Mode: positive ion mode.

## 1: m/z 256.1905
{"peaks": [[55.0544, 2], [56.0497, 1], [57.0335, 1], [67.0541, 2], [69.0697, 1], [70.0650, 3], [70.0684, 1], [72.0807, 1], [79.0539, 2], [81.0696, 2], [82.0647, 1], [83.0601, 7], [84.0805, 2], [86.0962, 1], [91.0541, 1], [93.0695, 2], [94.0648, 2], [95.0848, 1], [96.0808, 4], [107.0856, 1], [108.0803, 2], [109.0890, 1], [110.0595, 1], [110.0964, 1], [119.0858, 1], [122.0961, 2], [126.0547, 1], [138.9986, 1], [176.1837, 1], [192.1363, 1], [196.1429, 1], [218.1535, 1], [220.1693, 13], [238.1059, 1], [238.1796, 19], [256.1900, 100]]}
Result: Ion formula C14H26NO3+; adduct and structure open. It comes off at 3.8 min.

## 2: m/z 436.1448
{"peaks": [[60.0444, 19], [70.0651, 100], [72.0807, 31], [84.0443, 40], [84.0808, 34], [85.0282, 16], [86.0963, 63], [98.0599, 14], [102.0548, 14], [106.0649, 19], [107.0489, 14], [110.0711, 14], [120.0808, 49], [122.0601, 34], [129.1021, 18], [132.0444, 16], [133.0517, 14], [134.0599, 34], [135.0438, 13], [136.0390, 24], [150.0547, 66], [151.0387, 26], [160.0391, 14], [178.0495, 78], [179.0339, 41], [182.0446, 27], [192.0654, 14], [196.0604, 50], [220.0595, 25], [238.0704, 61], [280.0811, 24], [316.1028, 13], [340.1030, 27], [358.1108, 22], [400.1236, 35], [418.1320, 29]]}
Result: Ion formula C17H26NO12+; adduct and structure open. It comes off at 3.7 min.

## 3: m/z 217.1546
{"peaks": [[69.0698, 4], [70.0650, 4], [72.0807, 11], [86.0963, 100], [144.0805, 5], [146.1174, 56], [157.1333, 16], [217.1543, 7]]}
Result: Likely formula C10H20N2O3 ([M+H]+, ion C10H21N2O3+). Likely class: Carboxylic acids and derivatives. It comes off at 3.8 min.

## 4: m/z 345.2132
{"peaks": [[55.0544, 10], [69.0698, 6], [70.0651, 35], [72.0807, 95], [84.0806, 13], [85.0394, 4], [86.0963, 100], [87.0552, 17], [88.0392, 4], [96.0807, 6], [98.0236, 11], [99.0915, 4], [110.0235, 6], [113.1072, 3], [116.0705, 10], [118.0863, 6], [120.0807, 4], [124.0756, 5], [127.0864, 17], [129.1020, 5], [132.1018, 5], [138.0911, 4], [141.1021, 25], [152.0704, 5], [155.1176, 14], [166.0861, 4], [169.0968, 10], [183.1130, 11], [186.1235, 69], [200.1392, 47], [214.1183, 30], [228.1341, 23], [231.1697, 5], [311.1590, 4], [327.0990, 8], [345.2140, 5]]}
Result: Likely formula C15H28N4O5 ([M+H]+, ion C15H29N4O5+). It comes off at 3.7 min.
Possible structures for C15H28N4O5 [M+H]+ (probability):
Asn-Val-Ile, CCC(C)C(NC(=O)C(NC(=O)C(N)CC(N)=O)C(C)C)C(=O)O: 11%
Asn-Val-Leu, CC(C)CC(NC(=O)C(NC(=O)C(N)CC(N)=O)C(C)C)C(=O)O: 5%
other: 84%

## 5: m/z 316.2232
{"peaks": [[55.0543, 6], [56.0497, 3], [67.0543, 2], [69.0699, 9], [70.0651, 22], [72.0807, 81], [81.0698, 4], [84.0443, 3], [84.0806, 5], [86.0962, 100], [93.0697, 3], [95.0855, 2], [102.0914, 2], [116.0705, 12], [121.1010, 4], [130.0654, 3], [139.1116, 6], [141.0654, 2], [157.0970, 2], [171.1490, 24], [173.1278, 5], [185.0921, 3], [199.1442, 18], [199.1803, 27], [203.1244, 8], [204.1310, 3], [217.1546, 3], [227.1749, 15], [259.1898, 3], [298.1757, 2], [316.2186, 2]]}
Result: Likely formula C15H29N3O4 ([M+H]+, ion C15H30N3O4+). It comes off at 3.7 min.

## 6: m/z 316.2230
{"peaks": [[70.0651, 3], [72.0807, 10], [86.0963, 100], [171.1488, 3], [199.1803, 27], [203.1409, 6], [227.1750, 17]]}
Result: Likely formula C15H29N3O4 ([M+H]+, ion C15H30N3O4+). Likely class: Polypeptides. It comes off at 3.8 min.
Possible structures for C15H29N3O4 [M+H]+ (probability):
Ile-Ile-Ala, CCC(C)C(N)C(=O)NC(C(=O)NC(C)C(=O)O)C(C)CC: 9%
Leu-Leu-Ala, CC(C)CC(N)C(=O)NC(CC(C)C)C(=O)NC(C)C(=O)O: 6%
Ile-Leu-Ala, CCC(C)C(N)C(=O)NC(CC(C)C)C(=O)NC(C)C(=O)O: 6%
Leu-Ile-Ala, CCC(C)C(NC(=O)C(N)CC(C)C)C(=O)NC(C)C(=O)O: 5%
other: 74%

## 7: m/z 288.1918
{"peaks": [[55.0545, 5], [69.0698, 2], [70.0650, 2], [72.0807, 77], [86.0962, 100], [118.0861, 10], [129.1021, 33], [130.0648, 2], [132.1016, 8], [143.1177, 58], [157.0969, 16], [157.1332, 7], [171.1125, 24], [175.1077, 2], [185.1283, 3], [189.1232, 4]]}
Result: Likely formula C13H25N3O4 ([M+H]+, ion C13H26N3O4+). It comes off at 3.8 min.
Possible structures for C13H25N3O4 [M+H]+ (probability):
Gly-Ile-Val, CCC(C)C(NC(=O)CN)C(=O)NC(C(=O)O)C(C)C: 23%
Gly-Leu-Val, CC(C)CC(NC(=O)CN)C(=O)NC(C(=O)O)C(C)C: 7%
other: 70%

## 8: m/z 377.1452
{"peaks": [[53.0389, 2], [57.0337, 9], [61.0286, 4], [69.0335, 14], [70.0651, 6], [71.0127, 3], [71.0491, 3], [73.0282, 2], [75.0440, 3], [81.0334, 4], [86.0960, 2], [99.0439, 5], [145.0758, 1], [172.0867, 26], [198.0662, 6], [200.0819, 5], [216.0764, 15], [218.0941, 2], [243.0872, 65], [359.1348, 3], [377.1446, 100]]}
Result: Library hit: Riboflavin; C17H20N4O6; [M+H]+; Cc1cc2nc3c(O)nc(=O)nc-3n(CC(O)C(O)C(O)CO)c2cc1C. It comes off at 3.8 min.

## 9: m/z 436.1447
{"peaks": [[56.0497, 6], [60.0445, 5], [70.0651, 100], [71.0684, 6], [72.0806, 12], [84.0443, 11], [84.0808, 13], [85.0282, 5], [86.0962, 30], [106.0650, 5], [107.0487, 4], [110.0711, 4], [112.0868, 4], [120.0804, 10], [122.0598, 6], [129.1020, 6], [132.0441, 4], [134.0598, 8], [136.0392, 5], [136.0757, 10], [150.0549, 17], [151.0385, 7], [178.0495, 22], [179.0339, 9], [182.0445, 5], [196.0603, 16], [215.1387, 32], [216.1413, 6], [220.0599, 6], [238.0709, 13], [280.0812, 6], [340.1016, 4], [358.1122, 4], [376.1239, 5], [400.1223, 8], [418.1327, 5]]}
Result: Likely formula C17H25NO12 ([M+H]+, ion C17H26NO12+). It comes off at 3.8 min.
Possible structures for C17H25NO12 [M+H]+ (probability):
CC(=O)NC1C(O)CC(O)(C(=O)O)OC1C(OC(C)=O)C(COC(C)=O)OC(C)=O: 44%
CC(=O)NC1C(OC(C)=O)CC(O)(C(=O)O)OC1C(OC(C)=O)C(O)COC(C)=O: 12%
CC(=O)NC1C(OC(C)=O)CC(O)(C(=O)O)OC1C(O)C(COC(C)=O)OC(C)=O: 10%
other: 34%

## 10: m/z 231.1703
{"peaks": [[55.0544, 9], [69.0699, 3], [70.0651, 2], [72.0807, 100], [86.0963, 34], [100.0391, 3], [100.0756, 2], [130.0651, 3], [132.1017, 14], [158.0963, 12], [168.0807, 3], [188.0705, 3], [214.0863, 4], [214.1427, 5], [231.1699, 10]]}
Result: Likely formula C11H22N2O3 ([M+H]+, ion C11H23N2O3+). Likely class: Carboxylic acids and derivatives. It comes off at 3.9 min.
Possible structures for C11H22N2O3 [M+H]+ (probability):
Valylleucine, CC(C)CC(NC(=O)C(N)C(C)C)C(=O)O: 18%
ValylIsoleucine, CCC(C)C(NC(=O)C(N)C(C)C)C(=O)O: 6%
other: 76%

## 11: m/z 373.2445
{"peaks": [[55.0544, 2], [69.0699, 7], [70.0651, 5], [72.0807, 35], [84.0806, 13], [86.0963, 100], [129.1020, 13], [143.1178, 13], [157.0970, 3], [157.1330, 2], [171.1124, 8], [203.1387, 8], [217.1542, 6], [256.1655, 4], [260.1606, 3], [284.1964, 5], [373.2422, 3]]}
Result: Likely formula C17H32N4O5 ([M+H]+, ion C17H33N4O5+). Likely class: Polypeptides. It comes off at 3.9 min.
Possible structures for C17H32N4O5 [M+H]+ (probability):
CCC(C)C(NC(=O)C(C)NC(=O)C(N)C(C)C)C(=O)NC(C)C(=O)O: 10%
CCC(C)C(NC(=O)C(NC(=O)C(C)N)C(C)C)C(=O)NC(C)C(=O)O: 6%
CCC(C)C(NC(=O)CN)C(=O)NC(CC(C)C)C(=O)NC(C)C(=O)O: 5%
other: 79%

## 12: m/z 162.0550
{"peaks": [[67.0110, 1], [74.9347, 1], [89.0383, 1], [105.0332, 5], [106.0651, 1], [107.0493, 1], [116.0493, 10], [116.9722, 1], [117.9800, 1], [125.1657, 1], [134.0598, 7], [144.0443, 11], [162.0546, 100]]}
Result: Likely formula C9H7NO2 ([M+H]+, ion C9H8NO2+). It comes off at 3.8 min.

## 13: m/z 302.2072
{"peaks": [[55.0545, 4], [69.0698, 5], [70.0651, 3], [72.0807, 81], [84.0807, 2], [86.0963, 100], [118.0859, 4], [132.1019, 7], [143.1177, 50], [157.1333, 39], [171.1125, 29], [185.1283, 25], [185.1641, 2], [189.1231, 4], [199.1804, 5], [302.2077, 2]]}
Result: Likely formula C14H27N3O4 ([M+H]+, ion C14H28N3O4+). It comes off at 3.8 min.

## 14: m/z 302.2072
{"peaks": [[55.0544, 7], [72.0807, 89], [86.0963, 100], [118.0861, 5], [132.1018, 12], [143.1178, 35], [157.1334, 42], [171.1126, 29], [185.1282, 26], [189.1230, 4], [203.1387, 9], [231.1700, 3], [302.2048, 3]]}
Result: Likely formula C14H27N3O4 ([M+H]+, ion C14H28N3O4+). It comes off at 3.8 min.

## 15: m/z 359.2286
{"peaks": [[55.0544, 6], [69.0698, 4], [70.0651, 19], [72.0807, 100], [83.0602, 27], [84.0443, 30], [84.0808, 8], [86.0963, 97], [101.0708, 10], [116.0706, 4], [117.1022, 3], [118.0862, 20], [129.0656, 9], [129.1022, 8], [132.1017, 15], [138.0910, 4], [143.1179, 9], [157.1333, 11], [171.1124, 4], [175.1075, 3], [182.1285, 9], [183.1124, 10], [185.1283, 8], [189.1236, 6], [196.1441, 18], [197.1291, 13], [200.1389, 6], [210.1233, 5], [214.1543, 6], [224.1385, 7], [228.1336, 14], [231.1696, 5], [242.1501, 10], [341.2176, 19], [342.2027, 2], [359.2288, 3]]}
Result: Likely formula C16H30N4O5 ([M+H]+, ion C16H31N4O5+). It comes off at 3.9 min.

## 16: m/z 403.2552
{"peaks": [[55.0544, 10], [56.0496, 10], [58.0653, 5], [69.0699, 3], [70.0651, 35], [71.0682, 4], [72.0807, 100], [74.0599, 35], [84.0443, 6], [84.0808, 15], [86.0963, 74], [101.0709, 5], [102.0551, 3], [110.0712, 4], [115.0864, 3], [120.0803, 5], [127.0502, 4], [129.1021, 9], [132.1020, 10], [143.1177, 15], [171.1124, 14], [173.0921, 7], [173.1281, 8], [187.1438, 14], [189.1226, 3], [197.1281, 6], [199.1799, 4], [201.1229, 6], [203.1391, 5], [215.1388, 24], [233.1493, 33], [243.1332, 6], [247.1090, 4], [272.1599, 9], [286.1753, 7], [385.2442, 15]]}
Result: Likely formula C18H34N4O6 ([M+H]+, ion C18H35N4O6+). It comes off at 3.8 min.

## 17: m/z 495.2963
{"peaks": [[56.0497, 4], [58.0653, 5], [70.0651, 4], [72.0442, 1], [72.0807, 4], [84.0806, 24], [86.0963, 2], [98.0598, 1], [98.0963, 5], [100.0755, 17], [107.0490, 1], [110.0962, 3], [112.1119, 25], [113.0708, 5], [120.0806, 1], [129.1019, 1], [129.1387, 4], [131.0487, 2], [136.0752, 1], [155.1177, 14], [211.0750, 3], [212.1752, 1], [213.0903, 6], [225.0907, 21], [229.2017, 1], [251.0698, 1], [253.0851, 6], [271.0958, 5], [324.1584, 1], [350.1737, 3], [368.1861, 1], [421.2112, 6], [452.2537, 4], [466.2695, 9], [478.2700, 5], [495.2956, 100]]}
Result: Likely formula C28H38N4O4 ([M+H]+, ion C28H39N4O4+). Likely class: Macrolactams. It comes off at 3.9 min.
Possible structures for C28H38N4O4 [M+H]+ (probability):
O=C1CC2NCCCNCCCCN(CCCN1)C(=O)CCc1ccc(O)c(c1)Oc1ccc2cc1 (in silico): 17%
O=C1CC2NCCCNCCCCN(CCCN1)C(=O)C(Cc1ccc(O)cc1)c1cc2ccc1O (in silico): 3%
other: 80%

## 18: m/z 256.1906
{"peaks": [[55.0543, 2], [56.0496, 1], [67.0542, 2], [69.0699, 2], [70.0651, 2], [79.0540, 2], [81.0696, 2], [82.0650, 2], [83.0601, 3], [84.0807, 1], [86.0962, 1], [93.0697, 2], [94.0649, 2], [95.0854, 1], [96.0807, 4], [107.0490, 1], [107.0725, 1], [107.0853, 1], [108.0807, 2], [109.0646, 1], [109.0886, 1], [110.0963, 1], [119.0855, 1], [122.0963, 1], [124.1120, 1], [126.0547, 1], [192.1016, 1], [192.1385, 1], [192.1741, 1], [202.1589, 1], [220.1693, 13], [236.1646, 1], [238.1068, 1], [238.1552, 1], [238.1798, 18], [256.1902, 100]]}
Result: Ion formula C14H26NO3+; adduct and structure open. It comes off at 3.7 min.

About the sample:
Source: Mus musculus
MS platform: Q Exactive
Study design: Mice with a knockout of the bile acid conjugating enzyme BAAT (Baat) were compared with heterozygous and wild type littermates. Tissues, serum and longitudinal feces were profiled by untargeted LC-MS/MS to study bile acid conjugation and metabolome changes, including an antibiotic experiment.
Extract: 70% methanol
Material: feces
Genotype: heterozygous Baat knockout
Dataset: BAAT knockout mouse metabolome
